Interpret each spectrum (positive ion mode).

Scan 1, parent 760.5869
**above 50% of base peak** 184.0736
**below 15%** 760.5852 [precursor] / 185.0768 / 125.0002 [C2H6O4P+] / 104.1074 / 86.0971 [C5H12N+] / 71.0735 / 60.0816
Annotation: Fragments are those of a phosphatidylcholine. Mass fits PC 34:1, C42H82NO8P, as [M+H]+. Only the total of carbons and double bonds is known. RT 13.2 min.

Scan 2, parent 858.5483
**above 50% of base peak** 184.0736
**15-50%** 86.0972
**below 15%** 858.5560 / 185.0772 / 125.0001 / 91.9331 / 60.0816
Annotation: Unassigned. RT 13.2 min.

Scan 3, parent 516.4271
**above 50% of base peak** 355.2846 [C21H39O4+] / 327.2539 [C19H35O4+] / 127.1122 [C8H15O+] / 57.0708 [C4H9+]
**15-50%** 155.1433 [C10H19O+] / 91.9307 / 85.1018 [C6H13+] / 71.0863 [C5H11+]
**below 15%** 356.2885 / 81.0706 [C6H9+]
Annotation: Ion C29H58NO6+, likely [M+NH4]+ of C29H54O6; structure open. (p = 0.97). RT 13.2 min.

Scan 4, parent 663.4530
**above 50% of base peak** 495.2668 [C30H40O4P+] / 439.2034 [C26H32O4P+] / 327.0785 [C18H16O4P+]
**15-50%** 663.4546 [precursor] / 607.3914 [C38H56O4P+ loss of C4H8] / 551.3297 [C34H48O4P+] / 496.2702 / 383.1411 [C22H24O4P+] / 57.0708
**below 15%** 608.3965
Annotation: [M+H]+, C42H63O4P, CC(C)(C)c1ccc(OP(=O)(Oc2ccc(C(C)(C)C)cc2C(C)(C)C)Oc2ccc(C(C)(C)C)cc2C(C)(C)C)c(C(C)(C)C)c1, Tris(2,4-di-tert-butylphenyl)phosphate [level 2]. RT 13.2 min.

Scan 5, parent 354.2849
**above 50% of base peak** 103.0760 [C5H11O2+]
**15-50%** 59.0500 [C3H7O+]
**below 15%** 354.2852 [precursor] / 175.1332 [C9H19O3+] / 163.1330 / 119.0707 / 104.0793 / 101.0968 / 89.0604 / 87.0448 [C4H7O2+]
Annotation: Ion C17H40NO6+, likely [M+NH4]+ of C17H36O6; structure open. (p = 0.95). RT 13.2 min.
Chance of each structure for C17H36O6 [M+NH4]+: CCCCOCCOCCOCOCCOCCOCCCC, p=0.42; something else, p=0.58

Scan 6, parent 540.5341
**above 50% of base peak** 540.5365 [precursor] / 311.2949 [C20H39O2+] / 256.2639 [C16H34NO+]
**below 15%** 522.5259 [C34H68NO2+ loss of H2O] / 312.2982 / 284.2946 [C18H38NO+] / 257.2671 / 102.0920 [C5H12NO+] / 88.0765 [C4H10NO+] / 70.0659 [C4H8N+]
Annotation: The ion is C34H70NO3+. (p = 0.98). RT 13.2 min.
Chance of each structure for C34H69NO3 [M+H]+: 2-[dodecyl(2-hydroxyethyl)amino]ethyl octadecanoate, CCCCCCCCCCCCCCCCCC(=O)OCCN(CCO)CCCCCCCCCCCC, p=0.14; something else, p=0.86

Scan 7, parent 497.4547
**above 50% of base peak** 85.1019 [C6H13+] / 71.0863 [C5H11+] / 57.0708 [C4H9+]
**15-50%** 297.2437 [C18H33O3+] / 147.0654 [C6H11O4+] / 129.0550 [C6H9O3+] / 111.0445 [C6H7O2+] / 101.0603 [C5H9O2+]
**below 15%** 311.2580 [C19H35O3+] / 99.1172 [C7H15+]
Annotation: The ion is C31H61O4+. (p = 0.99). RT 13.2 min.

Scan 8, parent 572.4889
**above 50% of base peak** 383.3163 [C23H43O4+]
**15-50%** 384.3182 / 155.1431 [C10H19O+] / 95.0861 [C7H11+] / 85.1020 [C6H13+] / 81.0705 [C6H9+] / 71.0864 [C5H11+]
**below 15%** 334.2521 / 91.9328 / 57.0708 [C4H9+]
Annotation: triacylglycerol; TG 30:0; C33H62O6; [M+NH4]+. Only the total of carbons and double bonds is known. RT 13.3 min.

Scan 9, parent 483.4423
**above 50% of base peak** 147.0655 [C6H11O4+] / 129.0550 [C6H9O3+] / 101.0605 [C5H9O2+] / 85.1019 [C6H13+] / 71.0863 [C5H11+] / 57.0708 [C4H9+]
**15-50%** 297.2431 [C18H33O3+] / 111.0446 [C6H7O2+]
**below 15%** 91.9312 / 83.0499 [C5H7O+]
Annotation: Ion C30H59O4+, likely [M+H]+ of C30H58O4; structure open. (p = 0.98). RT 13.3 min.
Chance of each structure for C30H58O4 [M+H]+: bis(10-methylundecyl) hexanedioate, CC(C)CCCCCCCCCOC(=O)CCCCC(=O)OCCCCCCCCCC(C)C, p=0.24; didodecyl hexanedioate, CCCCCCCCCCCCOC(=O)CCCCC(=O)OCCCCCCCCCCCC, p=0.09; bis(2-ethyldecyl) hexanedioate, CCCCCCCCC(CC)COC(=O)CCCCC(=O)OCC(CC)CCCCCCCC, p=0.05; bis(2-butyloctyl) hexanedioate, CCCCCCC(CCCC)COC(=O)CCCCC(=O)OCC(CCCC)CCCCCC, p=0.04; something else, p=0.58

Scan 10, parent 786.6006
**above 50% of base peak** 184.0736
**15-50%** 86.0972 [C5H12N+]
**below 15%** 786.6026 [precursor] / 185.0774 / 125.0002 [C2H6O4P+] / 104.1075 / 98.9845 / 91.9306 / 71.0737 / 60.0817 [C3H10N+]
Annotation: Level 3: PC 36:2 | C44H84NO8P | [M+H]+. Sum composition; the individual chains are not resolved. RT 13.3 min.

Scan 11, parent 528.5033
**above 50% of base peak** 311.2583 / 85.1019 [C6H13+] / 71.0863 [C5H11+] / 57.0708 [C4H9+]
**15-50%** 511.4729 [C32H63O4+ loss of NH3] / 329.2693 [C19H37O4+] / 147.0654 [C6H11O4+] / 129.0551 [C6H9O3+] / 111.0446 [C6H7O2+] / 101.0603 [C5H9O2+]
Annotation: Ion C32H66NO4+, likely [M+NH4]+ of C32H62O4; structure open. (p = 0.99). RT 13.3 min.
Chance of each structure for C32H62O4 [M+NH4]+: bis(11-methyldodecyl) hexanedioate, CC(C)CCCCCCCCCCOC(=O)CCCCC(=O)OCCCCCCCCCCC(C)C, p=0.23; ditridecyl hexanedioate, CCCCCCCCCCCCCOC(=O)CCCCC(=O)OCCCCCCCCCCCCC, p=0.06; bis(3-butylnonyl) hexanedioate, CCCCCCC(CCCC)CCOC(=O)CCCCC(=O)OCCC(CCCC)CCCCCC, p=0.05; something else, p=0.66

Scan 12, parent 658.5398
**above 50% of base peak** 313.2739 [C19H37O3+]
**15-50%** 95.0864 [C7H11+] / 91.0549 [C7H7+] / 85.1019 [C6H13+] / 81.0706 [C6H9+] / 71.0864 [C5H11+] / 67.0552 [C5H7+] / 57.0708 [C4H9+]
**below 15%** 91.9338 / 83.0864 [C6H11+]
Annotation: Level 3: DG 16:0_22:6 | C41H68O5 | [M+NH4]+. Chain lengths come from the fragments; sn-positions and double-bond positions are open. RT 13.3 min.

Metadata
Species: Homo sapiens
MS platform: Q-Exactive
Preparation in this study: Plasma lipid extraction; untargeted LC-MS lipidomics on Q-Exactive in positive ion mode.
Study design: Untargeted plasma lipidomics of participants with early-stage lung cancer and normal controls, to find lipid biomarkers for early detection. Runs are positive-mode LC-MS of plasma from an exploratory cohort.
Method: positive mode LC-MS, Q-Exactive
Clinical group: early-stage lung cancer
Material: plasma
Study: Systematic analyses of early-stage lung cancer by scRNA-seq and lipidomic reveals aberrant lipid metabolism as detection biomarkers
